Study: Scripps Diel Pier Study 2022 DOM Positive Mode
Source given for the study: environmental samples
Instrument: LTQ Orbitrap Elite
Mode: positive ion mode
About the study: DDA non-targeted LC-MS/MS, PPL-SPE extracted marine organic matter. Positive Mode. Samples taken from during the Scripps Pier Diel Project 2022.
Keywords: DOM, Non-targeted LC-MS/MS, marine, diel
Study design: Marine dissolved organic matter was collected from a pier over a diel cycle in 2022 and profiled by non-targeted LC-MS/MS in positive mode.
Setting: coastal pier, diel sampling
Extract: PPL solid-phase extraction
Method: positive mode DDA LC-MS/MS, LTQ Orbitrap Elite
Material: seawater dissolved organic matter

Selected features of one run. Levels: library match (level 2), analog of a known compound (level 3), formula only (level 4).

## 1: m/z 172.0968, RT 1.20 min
83.0486 : 0.222 [C5H7O+]
96.0439 : 0.040 [C5H6NO+]
98.0594 : 0.013 [C5H8NO+]
100.0749 : 0.014 [C5H10NO+]
110.0594 : 0.016 [C6H8NO+]
112.0391 : 0.021 [C5H6NO2+]
112.0750 : 0.019 [C6H10NO+]
113.0591 : 0.055 [C6H9O2+]
127.0748 : 0.124 [C7H11O2+]
128.0699 : 0.046 [C6H10NO2+]
130.0860 : 0.015 [C6H12NO2+]
144.1013 : 0.089 [C7H14NO2+]
154.0856 : 0.050 [C8H12NO2+]
172.0967 : 1.000 [precursor]
Assignment: Ion formula probably C8H14NO3+.

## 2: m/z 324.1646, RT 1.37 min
116.0698 : 0.075 [C5H10NO2+]
130.0856 : 0.283 [C6H12NO2+]
131.0699 : 0.031
146.0804 : 0.182 [C6H12NO3+]
162.0759 : 0.039
190.1069 : 0.040
242.1015 : 0.064 [C11H16NO5+]
256.1153 : 0.047
260.1109 : 0.116 [C11H18NO6+]
274.1277 : 0.155 [C12H20NO6+]
278.1017 : 0.046
292.1380 : 1.000 [C12H22NO7+]
306.0999 : 0.066
307.1311 : 0.031
Assignment: Ion C13H26NO8+, likely [M+H]+ of C13H25NO8; structure open. Likely class: Organooxygen compounds.

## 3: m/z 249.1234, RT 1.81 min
144.0806 : 0.009 [C10H10N+]
158.0960 : 0.018 [C11H12N+]
172.0992 : 0.007
187.1225 : 0.225 [C12H15N2+]
202.0857 : 0.043 [C12H12NO2+]
204.1009 : 0.008
205.1330 : 0.007
221.0943 : 0.008
221.1298 : 0.008
231.0415 : 0.010
231.0763 : 0.016
231.1124 : 0.150 [C13H15N2O2+]
232.0968 : 0.009 [C13H14NO3+]
249.1231 : 1.000 [precursor]
Assignment: Ion C13H17N2O3+, likely [M+H]+ of C13H16N2O3; structure open.

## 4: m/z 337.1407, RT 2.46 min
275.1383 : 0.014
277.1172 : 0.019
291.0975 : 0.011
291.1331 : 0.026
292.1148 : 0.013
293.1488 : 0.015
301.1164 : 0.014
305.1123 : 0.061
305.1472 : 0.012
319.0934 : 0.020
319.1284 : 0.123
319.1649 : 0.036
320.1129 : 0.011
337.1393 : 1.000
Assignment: No annotation.

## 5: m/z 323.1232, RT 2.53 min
249.1237 : 0.012
261.1247 : 0.014
263.1021 : 0.015 [C13H15N2O4+]
273.0853 : 0.024 [C14H13N2O4+]
277.1179 : 0.032 [C14H17N2O4+]
278.1009 : 0.011 [C14H16NO5+]
279.1335 : 0.011 [C14H19N2O4+]
287.1026 : 0.031
291.0071 : 0.011
291.0988 : 0.051
291.1296 : 0.042
305.1126 : 0.134 [C15H17N2O5+]
305.1489 : 0.061
323.1236 : 1.000 [precursor]
Assignment: Composition C15H19N2O6+; not identified further.

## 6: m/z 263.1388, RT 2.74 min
70.0647 : 0.016 [C4H8N+]
144.0807 : 0.007
158.0960 : 0.044 [C11H12N+]
185.1072 : 0.008 [C12H13N2+]
213.1017 : 0.037 [C13H13N2O+]
216.1013 : 0.054 [C13H14NO2+]
231.0811 : 0.008
231.1123 : 0.099 [C13H15N2O2+]
235.1123 : 0.007
245.0574 : 0.013
245.0954 : 0.017
245.1280 : 0.187 [C14H17N2O2+]
246.1116 : 0.007
263.1384 : 1.000 [precursor]
Assignment: Ion C14H19N2O3+, likely [M+H]+ of C14H18N2O3; structure open.

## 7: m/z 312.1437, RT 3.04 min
126.0544 : 0.058 [C6H8NO2+]
161.0956 : 0.073 [C11H13O+]
175.1117 : 0.059 [C12H15O+]
193.1214 : 0.161 [C12H17O2+]
198.0764 : 0.069
202.1223 : 0.062 [C13H16NO+]
203.1064 : 0.060 [C13H15O2+]
220.1330 : 0.131 [C13H18NO2+]
230.1182 : 0.064
248.1274 : 0.258 [C14H18NO3+]
266.1378 : 1.000 [C14H20NO4+]
294.1323 : 0.184 [C15H20NO5+]
294.1707 : 0.082
294.2074 : 0.102
Assignment: Level 2: 3-Pyrrolidineacetic acid, 2-carboxy-4-[(1Z,3E,5R)-5-carboxy-1-methyl-1,3-hexadien-1-yl]-, (2S,3S,4S)- | C15H21NO6 | [M+H]+ | CC(=CC=CC(C)C(=O)O)C1CNC(C(=O)O)C1CC(=O)O No standard was run, so an isomer is possible. Class: Organic acids and derivatives > Carboxylic acids and derivatives.

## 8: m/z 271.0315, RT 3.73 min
108.0438 : 0.114 [C6H6NO+]
116.0271 : 0.029
155.9879 : 0.011
156.0108 : 1.000 [C6H6NO2S+]
174.0214 : 0.027
243.1174 : 0.010
Assignment: sulfamethizole, Cc1nnc(NS(=O)(=O)c2ccc(N)cc2)s1; C9H10N4O2S2, [M+H]+. No standard was run. Likely class: Benzene and substituted derivatives.
Possible structures for C9H10N4O2S2 [M+H]+ (probability): sulfamethizole, Cc1nnc(NS(=O)(=O)c2ccc(N)cc2)s1 92% | something else 8%

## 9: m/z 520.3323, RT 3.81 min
87.0439 : 0.102 [C4H7O2+]
89.0592 : 0.847 [C4H9O2+]
107.0701 : 0.105
116.9052 : 0.031
117.0894 : 0.040
131.0701 : 0.064 [C6H11O3+]
133.0854 : 1.000 [C6H13O3+]
177.1113 : 0.213 [C8H17O4+]
334.1826 : 0.027
355.9645 : 0.028
465.0000 : 0.029
474.2126 : 0.028
488.2066 : 0.064
502.2170 : 0.072
Assignment: [M+NH4]+ of C22H46O12. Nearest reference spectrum undecaethylene glycol, OCCOCCOCCOCCOCCOCCOCCOCCOCCOCCOCCO; the fit is partial, so an isomer is as likely. Compound class: Organooxygen compounds.

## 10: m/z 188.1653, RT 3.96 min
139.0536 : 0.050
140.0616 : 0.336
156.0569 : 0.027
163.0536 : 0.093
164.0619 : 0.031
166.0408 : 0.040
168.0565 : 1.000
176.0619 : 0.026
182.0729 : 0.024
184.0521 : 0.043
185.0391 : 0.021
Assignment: Not annotated.

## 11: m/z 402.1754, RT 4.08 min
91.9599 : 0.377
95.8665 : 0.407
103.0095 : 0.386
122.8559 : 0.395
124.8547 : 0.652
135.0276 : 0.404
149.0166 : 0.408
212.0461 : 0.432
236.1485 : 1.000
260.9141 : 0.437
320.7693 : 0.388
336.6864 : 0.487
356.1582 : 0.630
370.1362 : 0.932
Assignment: Not annotated.

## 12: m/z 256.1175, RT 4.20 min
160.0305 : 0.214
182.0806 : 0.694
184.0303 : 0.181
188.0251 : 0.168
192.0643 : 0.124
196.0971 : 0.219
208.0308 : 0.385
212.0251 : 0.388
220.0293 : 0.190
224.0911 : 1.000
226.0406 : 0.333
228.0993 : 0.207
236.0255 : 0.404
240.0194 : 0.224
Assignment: No annotation.

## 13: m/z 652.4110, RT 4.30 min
73.0644 : 0.018 [C4H9O+]
87.0436 : 0.140 [C4H7O2+]
89.0591 : 1.000 [C4H9O2+]
107.0697 : 0.106
117.0905 : 0.027 [C6H13O2+]
130.0855 : 0.030
131.0698 : 0.063 [C6H11O3+]
133.0853 : 0.965 [C6H13O3+]
149.1171 : 0.011
151.0960 : 0.026
175.0956 : 0.034 [C8H15O4+]
177.1115 : 0.212 [C8H17O4+]
221.1384 : 0.013 [C10H21O5+]
Assignment: [M+NH4]+ of C28H58O15. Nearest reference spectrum HO-PEG14-OH, OCCOCCOCCOCCOCCOCCOCCOCCOCCOCCOCCOCCOCCOCCO; the fit is partial, so an isomer is as likely.

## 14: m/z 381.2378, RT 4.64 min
95.0853 : 0.018 [C7H11+]
105.0693 : 0.093 [C8H9+]
109.1004 : 0.031 [C8H13+]
118.0493 : 0.017 [C4H8NO3+]
119.0850 : 0.081 [C9H11+]
145.0999 : 0.010
187.1472 : 0.013
201.1632 : 0.067 [C15H21+]
211.1472 : 0.024
229.1578 : 0.116 [C16H21O+]
246.1843 : 0.354 [C16H24NO+]
349.1380 : 0.013
363.2289 : 0.009
381.2385 : 1.000 [precursor]
Assignment: C20H33N2O5+ fits the precursor and fragments; [M+H]+ of C20H32N2O5. Structure not assigned.

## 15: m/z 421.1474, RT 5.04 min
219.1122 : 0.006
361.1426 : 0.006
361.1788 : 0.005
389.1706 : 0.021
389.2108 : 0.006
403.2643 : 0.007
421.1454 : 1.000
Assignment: Not annotated.

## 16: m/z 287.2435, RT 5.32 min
128.0813 : 1.000 [C5H10N3O+]
128.1429 : 0.105 [C8H18N+]
160.1691 : 0.284 [C9H22NO+]
196.1684 : 0.160 [C12H22NO+]
227.0702 : 0.064
227.1066 : 0.078
228.1951 : 0.207 [C13H26NO2+]
238.1902 : 0.167 [C13H24N3O+]
241.1223 : 0.047
255.0662 : 0.041
259.1090 : 0.045
269.1557 : 0.043
272.1168 : 0.050
287.2446 : 0.409 [precursor]
Assignment: Ion C14H31N4O2+, likely [M+H]+ of C14H30N4O2; structure open.

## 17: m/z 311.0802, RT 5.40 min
68.0491 : 0.006
108.0440 : 0.070 [C6H6NO+]
155.0688 : 0.032
156.0111 : 0.571 [C6H6NO2S+]
156.0763 : 0.517 [C6H10N3O2+]
157.0145 : 0.035
157.0802 : 0.030
174.0216 : 0.012
218.0226 : 0.097 [C6H8N3O4S+]
219.0256 : 0.007
236.0332 : 0.013
245.1029 : 0.164 [C12H13N4O2+]
246.1062 : 0.024
311.0803 : 1.000 [precursor]
Assignment: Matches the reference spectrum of Sulfadimethoxine. Formula C12H14N4O4S, ion [M+H]+, structure COc1cc(NS(=O)(=O)c2ccc(N)cc2)nc(OC)n1. (Benzenoids / Benzene and substituted derivatives)

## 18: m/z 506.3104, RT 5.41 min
110.0958 : 0.394 [C7H12N+]
152.1424 : 0.011
180.1376 : 0.012
414.2987 : 0.017 [C26H40NO3+]
432.3088 : 0.073 [C26H42NO4+]
454.8174 : 0.006
460.3065 : 0.010
470.2885 : 0.050 [C28H40NO5+]
478.3139 : 0.027 [C27H44NO6+]
488.1999 : 0.010
488.2987 : 0.352 [C28H42NO6+]
490.8756 : 0.008
506.3109 : 1.000 [precursor]
Assignment: Ion formula probably C28H44NO7+.

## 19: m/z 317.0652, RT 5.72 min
302.0414 : 0.178 [C15H10O7+•]
303.0447 : 0.031
317.0647 : 1.000 [precursor]
Assignment: Composition C16H13O7+; not identified further. Likely class: Flavonoids.

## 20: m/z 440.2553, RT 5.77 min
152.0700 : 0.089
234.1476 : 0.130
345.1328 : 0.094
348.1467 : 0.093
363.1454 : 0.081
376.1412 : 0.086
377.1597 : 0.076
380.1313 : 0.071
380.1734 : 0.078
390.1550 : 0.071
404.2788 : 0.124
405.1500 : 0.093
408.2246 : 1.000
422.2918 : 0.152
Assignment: Unassigned.

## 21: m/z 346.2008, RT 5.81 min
95.0849 : 0.009 [C7H11+]
96.1149 : 0.005
118.0493 : 0.024 [C4H8NO3+]
169.0998 : 0.013 [C13H13+]
211.1479 : 0.022 [C16H19+]
229.1580 : 0.213 [C16H21O+]
231.1365 : 0.008
286.1441 : 0.007
302.1729 : 0.005
314.1771 : 0.005
328.1911 : 0.017
346.1997 : 1.000 [precursor]
Assignment: Composition C20H28NO4+; not identified further.

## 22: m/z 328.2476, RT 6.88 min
95.0849 : 0.055
98.0594 : 0.022
98.0962 : 0.038
99.0800 : 0.023
116.1067 : 0.027 [C6H14NO+]
123.0798 : 0.102 [C8H11O+]
135.1162 : 0.029 [C10H15+]
140.1064 : 0.313 [C8H14NO+]
141.0903 : 0.237
158.1169 : 1.000 [C8H16NO2+]
176.1275 : 0.579 [C8H18NO3+]
310.2362 : 0.073 [C18H32NO3+]
311.2205 : 0.120
328.2487 : 0.666 [precursor]
Assignment: [M+H]+ of C18H33NO4; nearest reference CC(C)CC1NC(=O)CCCCCCCC(C)OC(=O)CC1O, or a close isomer.

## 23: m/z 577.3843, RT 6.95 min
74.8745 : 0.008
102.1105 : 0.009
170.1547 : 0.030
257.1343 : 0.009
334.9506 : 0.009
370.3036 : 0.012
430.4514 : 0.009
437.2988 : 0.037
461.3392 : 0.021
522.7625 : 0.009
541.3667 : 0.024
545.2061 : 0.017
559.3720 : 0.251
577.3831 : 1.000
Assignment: No confident match or formula.

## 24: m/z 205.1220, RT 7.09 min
119.0848 : 0.022 [C9H11+]
131.0849 : 0.021 [C10H11+]
145.0641 : 0.029 [C10H9O+]
145.1004 : 0.077 [C11H13+]
149.0588 : 0.034 [C9H9O2+]
159.0796 : 0.022 [C11H11O+]
159.1160 : 0.036 [C12H15+]
163.0746 : 0.029 [C10H11O2+]
163.1110 : 0.090 [C11H15O+]
173.0956 : 0.020 [C12H13O+]
177.0902 : 0.042 [C11H13O2+]
177.1266 : 0.030 [C12H17O+]
187.1107 : 0.033 [C13H15O+]
205.1209 : 1.000 [precursor]
Assignment: Composition C13H17O2+; not identified further.

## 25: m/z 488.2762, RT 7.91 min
83.9440 : 0.018
86.0960 : 0.039
97.9602 : 0.020
104.0410 : 0.018
104.1063 : 0.343 [C5H14NO+]
184.0726 : 1.000 [C5H15NO4P+]
194.8500 : 0.019
339.8305 : 0.018
418.8234 : 0.020
452.2801 : 0.025
456.1609 : 0.020
470.2690 : 0.044
480.0003 : 0.049
482.1253 : 0.020
Assignment: LPC 16:4, C24H42NO7P, [M+H]+; lysophosphatidylcholine by its class-specific fragments. The chain is known only by its carbons and double bonds.

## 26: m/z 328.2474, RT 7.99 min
81.0695 : 0.019
95.0849 : 0.028
98.0958 : 0.020
99.0799 : 0.025
123.0796 : 0.048 [C8H11O+]
135.1160 : 0.066 [C10H15+]
140.1063 : 0.249 [C8H14NO+]
141.0903 : 0.075
153.1266 : 0.024
158.1168 : 0.856 [C8H16NO2+]
159.1008 : 0.018
176.1273 : 0.727 [C8H18NO3+]
310.2363 : 0.402 [C18H32NO3+]
328.2469 : 1.000 [precursor]
Assignment: C18H33NO4, [M+H]+: CC(C)CC1NC(=O)CCCCCCCC(C)OC(=O)CC1O or an isomer (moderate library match).

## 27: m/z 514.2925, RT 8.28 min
53.0435 : 0.029
104.1070 : 0.052 [C5H14NO+]
184.0728 : 1.000 [C5H15NO4P+]
224.1644 : 0.145 [C13H22NO2+]
338.1890 : 0.066
375.1546 : 0.038
382.2876 : 0.060
400.0528 : 0.031
410.1713 : 0.057
470.2262 : 0.031
497.0409 : 0.038
502.0662 : 0.044
504.0067 : 0.087
505.0034 : 0.032
Assignment: Lipid: LPC 18:5 (C26H44NO7P, [M+H]+). Double-bond position and branching are not determined.

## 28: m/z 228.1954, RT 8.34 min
95.0850 : 0.109 [C7H11+]
109.1005 : 0.093 [C8H13+]
175.1476 : 0.193 [C13H19+]
193.1584 : 0.074 [C13H21O+]
210.1847 : 1.000 [C13H24NO+]
226.0768 : 0.163
228.1951 : 0.550 [precursor]
Assignment: Ion C13H26NO2+, likely [M+H]+ of C13H25NO2; structure open.
Possible structures for C13H25NO2 [M+H]+ (probability): 13-aminotridec-8-enoic acid, NCCCCC=CCCCCCCC(=O)O 41% | something else 59%

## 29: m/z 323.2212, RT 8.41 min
121.1007 : 0.060 [C9H13+]
133.1007 : 0.134 [C10H13+]
135.1164 : 0.062 [C10H15+]
147.1164 : 0.210 [C11H15+]
157.1006 : 0.065 [C12H13+]
171.1164 : 0.108 [C13H15+]
187.1475 : 0.064 [C14H19+]
189.1633 : 0.458 [C14H21+]
203.1789 : 0.275 [C15H23+]
213.1632 : 0.457 [C16H21+]
231.1737 : 1.000 [C16H23O+]
232.1770 : 0.084
249.1843 : 0.065 [C16H25O2+]
323.2252 : 0.180
Assignment: Composition C19H31O4+; not identified further.

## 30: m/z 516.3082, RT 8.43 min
81.0302 : 0.020
86.0962 : 0.018
104.1071 : 0.035
110.0966 : 0.056 [C7H12N+]
118.0866 : 0.034
125.8883 : 0.021
184.0726 : 1.000 [C5H15NO4P+]
331.0984 : 0.023
390.0629 : 0.021
478.1407 : 0.021
494.8914 : 0.019
498.3163 : 0.134
503.9948 : 0.074
505.0107 : 0.030
Assignment: Fragments are those of a lysophosphatidylcholine. Mass fits LPC 18:4, C26H46NO7P, as [M+H]+. The chain is known only by its carbons and double bonds.

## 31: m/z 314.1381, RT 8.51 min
268.0962 : 0.211 [C16H14NO3+]
269.0994 : 0.033
286.0504 : 0.011
286.0671 : 0.013
286.0812 : 0.016
286.1067 : 1.000 [C16H16NO4+]
287.1098 : 0.151
Assignment: Coumarin 314, CCOC(=O)c1cc2cc3c4c(c2oc1=O)CCCN4CCC3; C18H19NO4, [M+H]+. No standard was run. Likely class: Coumarins and derivatives.
Possible structures for C18H19NO4 [M+H]+ (probability): Coumarin 314, CCOC(=O)c1cc2cc3c4c(c2oc1=O)CCCN4CCC3 90% | something else 10%

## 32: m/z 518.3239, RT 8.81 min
86.0959 : 0.036
104.1064 : 0.327 [C5H14NO+]
124.9998 : 0.017
184.0419 : 0.017
184.0514 : 0.014
184.0727 : 1.000 [C5H15NO4P+]
236.1504 : 0.013
258.1103 : 0.024
335.2602 : 0.015
500.3147 : 0.041
504.0030 : 0.024
505.0035 : 0.014
Assignment: Fragments are those of a lysophosphatidylcholine. Mass fits LPC 18:3, C26H48NO7P, as [M+H]+.

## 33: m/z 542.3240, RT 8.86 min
86.0961 : 0.034
87.0440 : 0.031
91.0538 : 0.017
104.1064 : 0.349 [C5H14NO+]
119.0852 : 0.014
145.1021 : 0.019
184.0728 : 1.000 [C5H15NO4P+]
355.7500 : 0.015
447.7974 : 0.015
506.3463 : 0.020
524.3137 : 0.035
525.0738 : 0.016
527.9963 : 0.053
529.0082 : 0.029
Assignment: Fragments are those of a lysophosphatidylcholine. Mass fits LPC 20:5, C28H48NO7P, as [M+H]+.
